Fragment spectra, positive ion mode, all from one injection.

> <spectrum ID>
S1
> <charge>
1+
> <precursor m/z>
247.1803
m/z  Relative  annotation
65.937  3
124.087  8
140.827  4
162.127  9  C11H16N+ (loss of C4H7NO)
176.144  18  C12H18N+ (loss of C3H5NO)
188.143  20  C13H18N+ (loss of C2H5NO)
190.159  6  C13H20N+ (loss of C2H3NO)
192.982  5
247.180  100  precursor
Composition C15H23N2O+; not identified further. Elutes at 9.1 min.
Chance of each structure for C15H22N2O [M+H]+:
Sophocarpine, O=C1C=CCC2C3CCCN4CCCC(CN12)C34 0.18
CC(=O)NCCCCNCC=Cc1ccccc1 0.08
none of these 0.74

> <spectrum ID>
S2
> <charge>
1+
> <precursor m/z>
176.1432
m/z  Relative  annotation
120.080  1  C8H10N+ (loss of C4H8)
134.096  12  C9H12N+ (loss of C3H6)
135.105  1
146.096  1  C10H12N+ (loss of C2H6)
153.937  2
160.112  1  C11H14N+ (loss of CH4)
161.120  1  C11H15N+•
176.143  100  precursor
Composition C12H18N+; not identified further. Elutes at 9.0 min.

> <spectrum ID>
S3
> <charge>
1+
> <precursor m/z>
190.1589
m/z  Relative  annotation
107.060  1
134.096  3  C9H12N+ (loss of C4H8)
148.087  2
148.112  12  C10H14N+ (loss of C3H6)
149.024  4
149.082  2
173.082  1
174.115  1
174.128  2  C12H16N+ (loss of CH4)
190.159  100  precursor
Composition C13H20N+; not identified further. Elutes at 9.0 min.

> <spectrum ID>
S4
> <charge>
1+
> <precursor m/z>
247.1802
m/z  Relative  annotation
60.053  4
149.118  6
162.127  7  C11H16N+ (loss of C4H7NO)
176.143  12  C12H18N+ (loss of C3H5NO)
188.143  6  C13H18N+ (loss of C2H5NO)
202.158  6  C14H20N+ (loss of CH3NO)
247.180  100  precursor
Composition C15H23N2O+; not identified further. Elutes at 9.3 min.

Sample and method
Sample origin: Rattus
MS platform: Q Exactive
Preparation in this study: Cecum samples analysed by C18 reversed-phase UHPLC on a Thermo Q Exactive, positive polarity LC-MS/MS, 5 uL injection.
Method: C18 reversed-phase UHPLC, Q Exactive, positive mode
Material: cecum
Title: SEED - Rat Cecum
Tags: SEED, CMI, rat, cecum
